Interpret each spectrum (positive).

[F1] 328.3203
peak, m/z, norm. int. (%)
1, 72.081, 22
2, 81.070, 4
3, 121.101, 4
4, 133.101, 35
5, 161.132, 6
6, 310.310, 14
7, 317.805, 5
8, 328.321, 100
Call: Composition C20H42NO2+; not identified further. Confidence 0.98. Retention 5.2 min.
Peaks:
  72.081: C4H10N+
  81.070: C6H9+
  121.101: C9H13+
  133.101: C10H13+ loss of C10H29NO2
  161.132: C12H17+ loss of C8H25NO2
  310.310: C20H40NO+ loss of H2O
  328.321: C20H42NO2+ (precursor)
Chance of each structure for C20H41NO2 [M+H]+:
  N,N-Dimethylsphingosine, CCCCCCCCCCCCCC=CC(O)C(CO)N(C)C: 0.06
  18-(dimethylamino)octadecanoic acid, CN(C)CCCCCCCCCCCCCCCCCC(=O)O: 0.03
  not listed: 0.91

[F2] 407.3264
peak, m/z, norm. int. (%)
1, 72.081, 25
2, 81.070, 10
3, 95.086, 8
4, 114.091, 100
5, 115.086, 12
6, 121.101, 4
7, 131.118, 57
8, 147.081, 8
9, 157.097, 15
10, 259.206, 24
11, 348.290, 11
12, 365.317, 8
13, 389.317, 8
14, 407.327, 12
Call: Likely formula C24H42N2O3 ([M+H]+, ion C24H43N2O3+). Confidence 0.71. Retention 5.2 min.
Peaks:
  72.081: C4H10N+
  81.070: C6H9+
  95.086: C7H11+
  114.091: C6H12NO+
  115.086: C5H11N2O+
  131.118: C6H15N2O+
  147.081: C10H11O+
  157.097: C7H13N2O2+
  259.206: C18H27O+ loss of C6H16N2O2
  348.290: C22H38NO2+ loss of C2H5NO
  365.317: C22H41N2O2+ loss of C2H2O
  389.317: C24H41N2O2+ loss of H2O
  407.327: C24H43N2O3+ (precursor)

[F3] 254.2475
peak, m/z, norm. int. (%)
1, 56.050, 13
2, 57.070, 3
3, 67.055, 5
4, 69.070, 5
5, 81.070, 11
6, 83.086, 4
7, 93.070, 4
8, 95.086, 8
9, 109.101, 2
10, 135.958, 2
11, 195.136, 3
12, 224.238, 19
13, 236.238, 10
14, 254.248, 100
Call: Composition C16H32NO+; not identified further. Confidence 1.00. Retention 5.2 min.
Peaks:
  56.050: C3H6N+ loss of C13H26O
  57.070: C4H9+ loss of C12H23NO
  67.055: C5H7+ loss of C11H25NO
  69.070: C5H9+ loss of C11H23NO
  81.070: C6H9+ loss of C10H23NO
  83.086: C6H11+ loss of C10H21NO
  93.070: C7H9+ loss of C9H23NO
  95.086: C7H11+ loss of C9H21NO
  109.101: C8H13+ loss of C8H19NO
  224.238: C15H30N+ loss of CH2O
  236.238: C16H30N+ loss of H2O
  254.248: C16H32NO+ (precursor)

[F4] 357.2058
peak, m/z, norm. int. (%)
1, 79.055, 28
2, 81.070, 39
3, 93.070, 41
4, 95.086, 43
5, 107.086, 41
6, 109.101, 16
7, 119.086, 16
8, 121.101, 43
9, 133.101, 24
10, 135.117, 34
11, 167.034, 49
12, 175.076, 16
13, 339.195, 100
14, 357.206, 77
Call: Composition C22H29O4+; not identified further. Confidence 0.99. Retention 5.3 min.
Peaks:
  79.055: C6H7+
  81.070: C6H9+
  93.070: C7H9+
  95.086: C7H11+
  107.086: C8H11+
  109.101: C8H13+
  119.086: C9H11+
  121.101: C9H13+
  133.101: C10H13+
  135.117: C10H15+
  167.034: C8H7O4+ loss of C14H22
  175.076: C11H11O2+ loss of C11H18O2
  339.195: C22H27O3+ loss of H2O
  357.206: C22H29O4+ (precursor)

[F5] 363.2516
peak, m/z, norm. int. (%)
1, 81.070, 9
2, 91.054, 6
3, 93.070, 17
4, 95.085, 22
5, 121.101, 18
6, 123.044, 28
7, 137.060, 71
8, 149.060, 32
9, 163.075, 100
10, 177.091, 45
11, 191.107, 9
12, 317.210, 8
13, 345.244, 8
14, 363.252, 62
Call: Composition C22H35O4+; not identified further. Confidence 0.96. Retention 5.3 min.
Peaks:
  81.070: C6H9+
  91.054: C7H7+
  93.070: C7H9+
  95.085: C7H11+
  121.101: C9H13+
  123.044: C7H7O2+
  137.060: C8H9O2+
  149.060: C9H9O2+
  163.075: C10H11O2+
  177.091: C11H13O2+ loss of C11H22O2
  191.107: C12H15O2+ loss of C10H20O2
  317.210: C20H29O3+ loss of C2H6O
  363.252: C22H35O4+ (precursor)

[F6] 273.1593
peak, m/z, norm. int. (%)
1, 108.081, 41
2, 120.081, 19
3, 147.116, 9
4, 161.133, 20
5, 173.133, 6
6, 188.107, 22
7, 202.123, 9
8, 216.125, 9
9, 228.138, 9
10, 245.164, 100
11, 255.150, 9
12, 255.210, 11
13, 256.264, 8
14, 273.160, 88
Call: Likely formula C16H20N2O2 ([M+H]+, ion C16H21N2O2+). Confidence 0.82. Retention 5.3 min.
Peaks:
  108.081: C7H10N+ loss of C9H11NO2
  120.081: C8H10N+ loss of C8H11NO2
  147.116: C11H15+ loss of C5H6N2O2
  161.133: C12H17+ loss of C4H4N2O2
  173.133: C13H17+ loss of C3H4N2O2
  188.107: C12H14NO+ loss of C4H7NO
  202.123: C13H16NO+ loss of C3H5NO
  228.138: C15H18NO+ loss of CH3NO
  245.164: C15H21N2O+ loss of CO
  255.150: C16H19N2O+ loss of H2O
  273.160: C16H21N2O2+ (precursor)
Chance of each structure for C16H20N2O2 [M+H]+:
  CCc1c(C=O)[nH]c(C=C2NC(=O)C(C)=C2C)c1CC: 0.07
  CCC1=C(C)C(=O)NC1=Cc1[nH]c(C=O)c(CC)c1C: 0.07
  CCc1c(C=O)[nH]c(-c2[nH]c(C=O)c(CC)c2C)c1C: 0.03
  not listed: 0.83

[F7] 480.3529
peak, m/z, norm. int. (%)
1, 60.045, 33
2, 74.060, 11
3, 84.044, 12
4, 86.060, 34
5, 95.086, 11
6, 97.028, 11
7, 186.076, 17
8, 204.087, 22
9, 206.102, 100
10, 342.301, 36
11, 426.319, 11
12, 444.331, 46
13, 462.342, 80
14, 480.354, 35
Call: Composition C24H50NO8+; not identified further. Confidence 0.98. Retention 5.4 min.
Peaks:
  60.045: C2H6NO+
  74.060: C3H8NO+
  84.044: C4H6NO+
  86.060: C4H8NO+
  95.086: C7H11+
  97.028: C5H5O2+
  186.076: C8H12NO4+
  204.087: C8H14NO5+
  206.102: C8H16NO5+
  342.301: C20H40NO3+ loss of C4H10O5
  444.331: C24H46NO6+ loss of 2 H2O
  462.342: C24H48NO7+ loss of H2O
  480.354: C24H50NO8+ (precursor)

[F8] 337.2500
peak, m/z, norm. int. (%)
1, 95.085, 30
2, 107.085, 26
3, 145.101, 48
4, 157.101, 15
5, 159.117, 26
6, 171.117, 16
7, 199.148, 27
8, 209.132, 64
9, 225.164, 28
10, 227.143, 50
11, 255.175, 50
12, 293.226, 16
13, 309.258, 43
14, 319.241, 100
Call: Composition C24H33O+; not identified further. Confidence 0.90. Retention 5.4 min.
Peaks:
  95.085: C7H11+
  107.085: C8H11+
  145.101: C11H13+ loss of C13H20O
  157.101: C12H13+ loss of C12H20O
  159.117: C12H15+ loss of C12H18O
  171.117: C13H15+ loss of C11H18O
  199.148: C15H19+ loss of C9H14O
  209.132: C16H17+ loss of C8H16O
  225.164: C17H21+ loss of C7H12O
  227.143: C16H19O+ loss of C8H14
  255.175: C18H23O+ loss of C6H10
  293.226: C22H29+ loss of C2H4O
  309.258: C23H33+ loss of CO
  319.241: C24H31+ loss of H2O

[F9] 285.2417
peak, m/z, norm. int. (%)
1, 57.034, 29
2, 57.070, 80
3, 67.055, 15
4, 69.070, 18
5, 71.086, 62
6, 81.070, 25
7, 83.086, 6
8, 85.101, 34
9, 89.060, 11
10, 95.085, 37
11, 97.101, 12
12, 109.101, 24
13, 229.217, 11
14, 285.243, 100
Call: Composition C17H33O3+; not identified further. Likely class: Glycerolipids. Confidence 1.00. Retention 5.5 min.
Peaks:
  57.034: C3H5O+
  57.070: C4H9+
  67.055: C5H7+
  69.070: C5H9+
  71.086: C5H11+
  81.070: C6H9+
  83.086: C6H11+
  85.101: C6H13+
  95.085: C7H11+ loss of C10H22O3
  97.101: C7H13+ loss of C10H20O3
  109.101: C8H13+ loss of C9H20O3
  229.217: C14H29O2+ loss of C3H4O
  285.243: C17H33O3+ (precursor)

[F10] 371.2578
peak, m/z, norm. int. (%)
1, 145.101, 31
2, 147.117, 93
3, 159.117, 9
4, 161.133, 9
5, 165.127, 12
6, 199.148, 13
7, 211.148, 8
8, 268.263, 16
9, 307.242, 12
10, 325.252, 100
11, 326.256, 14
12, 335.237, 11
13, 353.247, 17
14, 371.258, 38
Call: Composition C24H35O3+; not identified further. Confidence 1.00. Retention 5.5 min.
Peaks:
  145.101: C11H13+
  147.117: C11H15+
  159.117: C12H15+
  161.133: C12H17+
  165.127: C11H17O+
  199.148: C15H19+ loss of C9H16O3
  211.148: C16H19+ loss of C8H16O3
  307.242: C23H31+ loss of CH2O2 + H2O
  325.252: C23H33O+ loss of CH2O2
  335.237: C24H31O+ loss of 2 H2O
  353.247: C24H33O2+ loss of H2O
  371.258: C24H35O3+ (precursor)

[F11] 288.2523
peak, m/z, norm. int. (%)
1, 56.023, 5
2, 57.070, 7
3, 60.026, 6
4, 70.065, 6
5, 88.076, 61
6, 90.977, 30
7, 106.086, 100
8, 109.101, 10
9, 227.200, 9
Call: C16H33NO3, seen as [M+H]+. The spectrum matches Lauryl diethanolamide, CCCCCCCCCCCC(=O)N(CCO)CCO (MSI level 2). Chain, branch and double-bond positions are not determined. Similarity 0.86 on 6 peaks. Retention 5.5 min.
Peaks:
  57.070: C4H9+
  70.065: C4H8N+
  88.076: C4H10NO+
  106.086: C4H12NO2+ loss of C12H22O
  109.101: C8H13+ loss of C8H21NO3
  227.200: C14H27O2+ loss of C2H7NO

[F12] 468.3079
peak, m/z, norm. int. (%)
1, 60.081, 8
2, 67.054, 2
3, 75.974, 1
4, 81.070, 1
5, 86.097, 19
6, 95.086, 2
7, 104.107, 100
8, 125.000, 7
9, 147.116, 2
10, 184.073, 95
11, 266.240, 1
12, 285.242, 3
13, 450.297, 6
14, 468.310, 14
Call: Lipid: LPC 14:0 (C22H46NO7P, [M+H]+). Retention 5.6 min.
Peaks:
  60.081: C3H10N+
  86.097: C5H12N+
  104.107: C5H14NO+
  125.000: C2H6O4P+
  184.073: C5H15NO4P+
  450.297: C22H45NO6P+ loss of H2O
  468.310: C22H47NO7P+ (precursor)

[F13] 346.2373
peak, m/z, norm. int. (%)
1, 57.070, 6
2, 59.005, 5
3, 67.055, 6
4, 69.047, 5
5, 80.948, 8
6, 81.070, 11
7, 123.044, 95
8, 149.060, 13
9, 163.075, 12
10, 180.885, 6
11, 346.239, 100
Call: Composition C21H32NO3+; not identified further. Likely class: Phenols. Confidence 1.00. Retention 5.7 min.
Peaks:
  57.070: C4H9+
  67.055: C5H7+
  81.070: C6H9+
  123.044: C7H7O2+
  149.060: C9H9O2+ loss of C12H23NO
  163.075: C10H11O2+ loss of C11H21NO
  346.239: C21H32NO3+ (precursor)

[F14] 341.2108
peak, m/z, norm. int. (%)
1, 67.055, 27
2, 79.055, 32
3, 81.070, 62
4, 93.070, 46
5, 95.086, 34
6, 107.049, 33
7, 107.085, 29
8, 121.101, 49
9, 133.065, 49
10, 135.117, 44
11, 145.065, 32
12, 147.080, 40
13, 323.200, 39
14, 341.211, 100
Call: Composition C22H29O3+; not identified further. Confidence 0.99. Retention 5.7 min.
Peaks:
  67.055: C5H7+
  79.055: C6H7+
  81.070: C6H9+
  93.070: C7H9+
  95.086: C7H11+
  107.049: C7H7O+
  107.085: C8H11+
  121.101: C9H13+
  133.065: C9H9O+
  135.117: C10H15+
  145.065: C10H9O+ loss of C12H20O2
  147.080: C10H11O+ loss of C12H18O2
  323.200: C22H27O2+ loss of H2O
  341.211: C22H29O3+ (precursor)

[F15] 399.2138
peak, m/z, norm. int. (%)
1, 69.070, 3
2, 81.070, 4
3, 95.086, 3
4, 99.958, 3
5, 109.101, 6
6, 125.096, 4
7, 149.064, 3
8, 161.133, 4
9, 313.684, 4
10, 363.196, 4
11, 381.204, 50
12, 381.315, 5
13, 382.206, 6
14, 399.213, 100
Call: Composition C22H32NaO5+; not identified further. Confidence 0.91. Retention 5.7 min.
Peaks:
  69.070: C5H9+
  81.070: C6H9+
  95.086: C7H11+
  109.101: C8H13+
  125.096: C8H13O+
  161.133: C12H17+
  381.204: C22H30NaO4+ loss of H2O
  399.213: C22H32NaO5+ (precursor)

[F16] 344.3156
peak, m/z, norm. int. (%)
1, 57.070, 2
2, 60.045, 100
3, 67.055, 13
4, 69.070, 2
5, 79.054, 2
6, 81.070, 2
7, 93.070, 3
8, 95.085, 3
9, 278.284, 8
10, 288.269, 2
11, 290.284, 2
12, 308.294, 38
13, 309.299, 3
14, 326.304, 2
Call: Likely formula C20H41NO3 ([M+H]+, ion C20H42NO3+). Confidence 0.96. Retention 5.7 min.
Peaks:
  60.045: C2H6NO+
  67.055: C5H7+
  278.284: C19H36N+ loss of CH6O3
  308.294: C20H38NO+ loss of 2 H2O

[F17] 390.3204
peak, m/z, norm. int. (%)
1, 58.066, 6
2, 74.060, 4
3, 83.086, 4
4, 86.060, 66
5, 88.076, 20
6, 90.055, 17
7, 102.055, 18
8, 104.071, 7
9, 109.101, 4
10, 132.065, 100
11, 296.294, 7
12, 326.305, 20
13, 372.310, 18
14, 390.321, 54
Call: Likely formula C21H43NO5 ([M+H]+, ion C21H44NO5+). Confidence 0.96. Retention 5.8 min.
Peaks:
  58.066: C3H8N+
  86.060: C4H8NO+
  88.076: C4H10NO+
  90.055: C3H8NO2+
  102.055: C4H8NO2+
  104.071: C4H10NO2+
  109.101: C8H13+
  132.065: C5H10NO3+
  296.294: C19H38NO+ loss of C2H6O4
  326.305: C20H40NO2+ loss of CH2O2 + H2O
  372.310: C21H42NO4+ loss of H2O
  390.321: C21H44NO5+ (precursor)
Chance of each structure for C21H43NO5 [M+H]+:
  CCCCCCCCCCCCCCC(O)C(O)C(CO)NC(C)C(=O)O (in silico): 0.18
  not listed: 0.82

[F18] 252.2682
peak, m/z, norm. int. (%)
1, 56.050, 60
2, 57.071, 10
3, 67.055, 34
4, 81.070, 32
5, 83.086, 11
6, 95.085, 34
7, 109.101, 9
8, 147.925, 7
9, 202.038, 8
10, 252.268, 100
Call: Composition C17H34N+; not identified further. Confidence 0.99. Retention 5.9 min.
Peaks:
  56.050: C3H6N+ loss of C14H28
  57.071: C4H9+ loss of C13H25N
  67.055: C5H7+ loss of C12H27N
  81.070: C6H9+ loss of C11H25N
  83.086: C6H11+ loss of C11H23N
  95.085: C7H11+ loss of C10H23N
  109.101: C8H13+ loss of C9H21N
  252.268: C17H34N+ (precursor)

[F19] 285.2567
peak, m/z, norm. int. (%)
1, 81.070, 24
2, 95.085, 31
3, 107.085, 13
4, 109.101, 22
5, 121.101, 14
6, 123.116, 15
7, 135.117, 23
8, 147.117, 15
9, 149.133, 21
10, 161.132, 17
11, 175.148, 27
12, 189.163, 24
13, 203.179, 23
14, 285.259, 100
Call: Composition C21H33+; not identified further. Likely class: Steroids and steroid derivatives. Confidence 1.00. Retention 5.9 min.
Peaks:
  81.070: C6H9+
  95.085: C7H11+ loss of C14H22
  107.085: C8H11+ loss of C13H22
  109.101: C8H13+ loss of C13H20
  121.101: C9H13+ loss of C12H20
  123.116: C9H15+ loss of C12H18
  135.117: C10H15+ loss of C11H18
  147.117: C11H15+ loss of C10H18
  149.133: C11H17+ loss of C10H16
  161.132: C12H17+ loss of C9H16
  175.148: C13H19+ loss of C8H14
  189.163: C14H21+ loss of C7H12
  203.179: C15H23+ loss of C6H10
  285.259: C21H33+ (precursor)
Chance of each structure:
  pregnanediol, CC(O)C1CCC2C3CCC4CC(O)CCC4(C)C3CCC12C as [M+H-2H2O]+: 0.46
  5alpha-pregnene-3beta-ol, C=CC1CCC2C3CCC4CC(O)CCC4(C)C3CCC12C as [M+H-H2O]+: 0.04
  not listed: 0.50

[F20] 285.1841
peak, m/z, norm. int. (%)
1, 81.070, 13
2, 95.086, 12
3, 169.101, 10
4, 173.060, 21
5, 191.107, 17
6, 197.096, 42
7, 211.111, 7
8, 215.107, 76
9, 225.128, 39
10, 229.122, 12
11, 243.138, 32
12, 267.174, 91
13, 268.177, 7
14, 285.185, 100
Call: Composition C19H25O2+; not identified further. Possibly formed in the source. Confidence 0.99. Retention 5.9 min.
Peaks:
  81.070: C6H9+
  95.086: C7H11+ loss of C12H14O2
  169.101: C13H13+ loss of C6H12O2
  173.060: C11H9O2+ loss of C8H16
  191.107: C12H15O2+ loss of C7H10
  197.096: C14H13O+ loss of C5H12O
  211.111: C15H15O+ loss of C4H10O
  215.107: C14H15O2+ loss of C5H10
  225.128: C16H17O+ loss of C3H8O
  229.122: C15H17O2+ loss of C4H8
  243.138: C16H19O2+ loss of C3H6
  267.174: C19H23O+ loss of H2O
  285.185: C19H25O2+ (precursor)

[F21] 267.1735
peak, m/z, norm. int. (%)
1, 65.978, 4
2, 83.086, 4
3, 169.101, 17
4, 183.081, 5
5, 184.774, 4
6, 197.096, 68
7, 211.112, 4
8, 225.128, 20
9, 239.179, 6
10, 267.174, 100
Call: Composition C19H23O+; not identified further. Possibly formed in the source. Confidence 1.00. Retention 5.9 min.
Peaks:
  83.086: C6H11+ loss of C13H12O
  169.101: C13H13+ loss of C6H10O
  183.081: C13H11O+ loss of C6H12
  197.096: C14H13O+ loss of C5H10
  211.112: C15H15O+ loss of C4H8
  225.128: C16H17O+ loss of C3H6
  239.179: C18H23+ loss of CO
  267.174: C19H23O+ (precursor)

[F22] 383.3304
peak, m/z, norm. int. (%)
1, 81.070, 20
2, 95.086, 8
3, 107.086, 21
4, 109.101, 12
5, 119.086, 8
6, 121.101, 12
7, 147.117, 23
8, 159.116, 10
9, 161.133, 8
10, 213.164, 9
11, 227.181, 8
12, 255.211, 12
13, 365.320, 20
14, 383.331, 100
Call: Composition C27H43O+; not identified further. Confidence 1.00. Retention 6.0 min.
Peaks:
  81.070: C6H9+
  95.086: C7H11+
  107.086: C8H11+
  109.101: C8H13+
  119.086: C9H11+
  121.101: C9H13+
  147.117: C11H15+
  159.116: C12H15+
  161.133: C12H17+
  213.164: C16H21+ loss of C11H22O
  255.211: C19H27+ loss of C8H16O
  365.320: C27H41+ loss of H2O
  383.331: C27H43O+ (precursor)

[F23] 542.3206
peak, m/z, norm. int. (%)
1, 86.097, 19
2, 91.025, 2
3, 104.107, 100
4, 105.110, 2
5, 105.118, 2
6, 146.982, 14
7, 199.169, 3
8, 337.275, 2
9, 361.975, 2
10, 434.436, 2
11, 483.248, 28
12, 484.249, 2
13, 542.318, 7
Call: Likely formula C26H50NO7P ([M+Na]+, ion C26H50NNaO7P+). Confidence 0.99. Retention 6.0 min.
Peaks:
  86.097: C5H12N+
  104.107: C5H14NO+
  146.982: C2H5NaO4P+
  483.248: C23H41NaO7P+ loss of C3H9N
  542.318: C26H50NNaO7P+ (precursor)

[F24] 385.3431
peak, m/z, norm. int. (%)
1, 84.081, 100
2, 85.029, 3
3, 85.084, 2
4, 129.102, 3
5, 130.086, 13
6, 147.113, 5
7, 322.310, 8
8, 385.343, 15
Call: Likely formula C22H44N2O3 ([M+H]+, ion C22H45N2O3+). Confidence 0.99. Retention 6.1 min.
Peaks:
  84.081: C5H10N+
  130.086: C6H12NO2+
  147.113: C6H15N2O2+
  322.310: C21H40NO+ loss of CH5NO2
  385.343: C22H45N2O3+ (precursor)
Chance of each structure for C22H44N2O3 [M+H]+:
  2-amino-6-(hexadecanoylamino)hexanoic acid, CCCCCCCCCCCCCCCC(=O)NCCCCC(N)C(=O)O: 0.18
  Lys-C16:0, CCCCCCCCCCCCCCCC(=O)NC(CCCCN)C(=O)O: 0.12
  not listed: 0.70

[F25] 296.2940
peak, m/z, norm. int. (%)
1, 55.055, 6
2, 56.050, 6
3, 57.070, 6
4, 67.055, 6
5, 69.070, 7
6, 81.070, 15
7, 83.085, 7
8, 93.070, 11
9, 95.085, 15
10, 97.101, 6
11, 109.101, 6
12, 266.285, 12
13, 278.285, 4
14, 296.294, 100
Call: Composition C19H38NO+; not identified further. Confidence 1.00. Retention 6.1 min.
Peaks:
  55.055: C4H7+
  56.050: C3H6N+
  57.070: C4H9+
  67.055: C5H7+
  69.070: C5H9+
  81.070: C6H9+
  83.085: C6H11+
  93.070: C7H9+
  95.085: C7H11+
  97.101: C7H13+ loss of C12H25NO
  109.101: C8H13+ loss of C11H25NO
  266.285: C18H36N+ loss of CH2O
  278.285: C19H36N+ loss of H2O
  296.294: C19H38NO+ (precursor)

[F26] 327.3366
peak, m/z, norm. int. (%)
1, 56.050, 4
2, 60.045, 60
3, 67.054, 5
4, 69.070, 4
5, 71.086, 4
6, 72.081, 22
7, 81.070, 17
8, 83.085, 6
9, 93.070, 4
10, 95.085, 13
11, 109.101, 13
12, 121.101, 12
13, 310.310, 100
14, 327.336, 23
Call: Likely formula C20H42N2O ([M+H]+, ion C20H43N2O+). Confidence 0.87. Retention 6.1 min.
Peaks:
  60.045: C2H6NO+
  67.054: C5H7+
  69.070: C5H9+
  71.086: C5H11+
  72.081: C4H10N+
  81.070: C6H9+
  83.085: C6H11+
  95.085: C7H11+
  109.101: C8H13+
  121.101: C9H13+
  310.310: C20H40NO+ loss of NH3
  327.336: C20H43N2O+ (precursor)
Chance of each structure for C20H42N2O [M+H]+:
  N-(2-aminoethyl)octadecanamide, CCCCCCCCCCCCCCCCCC(=O)NCCN: 0.22
  not listed: 0.78

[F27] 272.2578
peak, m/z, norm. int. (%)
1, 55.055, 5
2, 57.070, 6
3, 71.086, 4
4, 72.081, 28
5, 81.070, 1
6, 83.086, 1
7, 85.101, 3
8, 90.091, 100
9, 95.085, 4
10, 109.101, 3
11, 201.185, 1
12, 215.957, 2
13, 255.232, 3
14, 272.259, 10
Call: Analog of Lauric isopropanolamide (CCCCCCCCCCCC(=O)NCC(C)O); mass difference +14.0157, +CH2. 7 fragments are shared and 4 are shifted. That gives C16H33NO2 ([M+H]+). Most simply one more CH2 (methylated form or homolog), position undetermined. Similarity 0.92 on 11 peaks. Retention 6.2 min.
Peaks:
  57.070: C4H9+
  71.086: C5H11+
  72.081: C4H10N+
  81.070: C6H9+ loss of C10H25NO2
  83.086: C6H11+ loss of C10H23NO2
  85.101: C6H13+ loss of C10H21NO2
  90.091: C4H12NO+ loss of C12H22O
  95.085: C7H11+ loss of C9H23NO2
  109.101: C8H13+ loss of C8H21NO2
  255.232: C16H31O2+ loss of NH3
  272.259: C16H34NO2+ (precursor)

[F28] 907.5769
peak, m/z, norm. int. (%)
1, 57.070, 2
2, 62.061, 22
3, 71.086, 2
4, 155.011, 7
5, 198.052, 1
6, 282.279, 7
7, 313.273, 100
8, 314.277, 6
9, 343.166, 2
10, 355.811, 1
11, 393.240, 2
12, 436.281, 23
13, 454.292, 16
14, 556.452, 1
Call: Composition C42H89N2O14P2+; not identified further. Confidence 0.97. Retention 6.2 min.
Peaks:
  62.061: C2H8NO+
  155.011: C3H8O5P+
  282.279: C18H36NO+
  313.273: C19H37O3+
  436.281: C21H43NO6P+
  454.292: C21H45NO7P+

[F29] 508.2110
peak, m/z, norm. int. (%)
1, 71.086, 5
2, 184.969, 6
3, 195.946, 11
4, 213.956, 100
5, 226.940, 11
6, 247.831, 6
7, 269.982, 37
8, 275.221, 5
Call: No confident match or formula. Retention 6.2 min.

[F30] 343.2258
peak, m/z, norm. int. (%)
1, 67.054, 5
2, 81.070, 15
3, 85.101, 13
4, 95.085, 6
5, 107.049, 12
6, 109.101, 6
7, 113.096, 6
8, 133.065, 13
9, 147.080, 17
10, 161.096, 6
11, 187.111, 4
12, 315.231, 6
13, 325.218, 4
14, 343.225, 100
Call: Unknown. Retention 6.2 min.

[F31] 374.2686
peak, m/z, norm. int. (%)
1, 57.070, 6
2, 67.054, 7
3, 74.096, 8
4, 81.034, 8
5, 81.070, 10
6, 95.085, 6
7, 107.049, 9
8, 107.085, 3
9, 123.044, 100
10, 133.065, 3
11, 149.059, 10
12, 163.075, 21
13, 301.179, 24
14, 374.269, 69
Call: Composition C23H36NO3+; not identified further. Likely class: Phenols. Confidence 1.00. Retention 6.2 min.
Peaks:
  57.070: C4H9+
  67.054: C5H7+
  74.096: C4H12N+
  81.034: C5H5O+
  81.070: C6H9+
  95.085: C7H11+
  107.049: C7H7O+
  123.044: C7H7O2+
  149.059: C9H9O2+
  163.075: C10H11O2+
  301.179: C19H25O3+ loss of C4H11N
  374.269: C23H36NO3+ (precursor)

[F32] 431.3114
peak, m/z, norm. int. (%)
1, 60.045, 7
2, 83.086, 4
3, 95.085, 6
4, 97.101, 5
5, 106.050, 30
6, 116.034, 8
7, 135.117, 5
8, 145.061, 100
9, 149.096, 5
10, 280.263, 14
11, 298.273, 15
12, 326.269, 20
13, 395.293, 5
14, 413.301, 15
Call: Likely formula C22H42N2O6 ([M+H]+, ion C22H43N2O6+). Confidence 0.99. Retention 6.3 min.
Peaks:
  60.045: C2H6NO+
  95.085: C7H11+
  97.101: C7H13+
  106.050: C3H8NO3+
  116.034: C4H6NO3+
  135.117: C10H15+
  145.061: C5H9N2O3+
  149.096: C10H13O+
  280.263: C18H34NO+ loss of C4H9NO5
  298.273: C18H36NO2+ loss of C4H7NO4
  326.269: C19H36NO3+ loss of C3H7NO3
  413.301: C22H41N2O5+ loss of H2O
Chance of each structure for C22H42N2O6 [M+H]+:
  N-3-hydroxy-13-methyl-hexadecanoyl glycyl-serine, CC(C)CCCCCCCCCCCC(O)CC(=O)NCC(=O)NC(CO)C(=O)O: 0.30
  CCCCCCCCCCCCCCC(O)CC(=O)NCC(=O)NC(CO)C(=O)O (in silico): 0.03
  CCCC(C)CCCCCCCCCC(O)CC(=O)NCC(=O)NC(CO)C(=O)O: 0.03
  not listed: 0.64

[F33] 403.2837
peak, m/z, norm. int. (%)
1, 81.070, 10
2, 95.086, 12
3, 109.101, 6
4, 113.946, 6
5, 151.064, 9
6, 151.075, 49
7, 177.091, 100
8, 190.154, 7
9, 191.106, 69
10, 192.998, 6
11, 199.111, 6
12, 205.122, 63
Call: Composition C25H39O4+; not identified further. Confidence 1.00. Retention 6.3 min.
Peaks:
  81.070: C6H9+
  95.086: C7H11+
  109.101: C8H13+
  151.075: C9H11O2+
  177.091: C11H13O2+
  191.106: C12H15O2+
  199.111: C14H15O+
  205.122: C13H17O2+ loss of C12H22O2

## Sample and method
Sample origin: Homo sapiens
Acquired on: Q Exactive
Extract: ethanol-water (9:1)
Material: stool
Method: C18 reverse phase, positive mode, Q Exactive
Time: visit 2
Treatment: sleep restriction/sleep loss
Project: ONR Primary - Stool
Keywords: metabolomics, GNPS, Humans, Sleep
MassIVE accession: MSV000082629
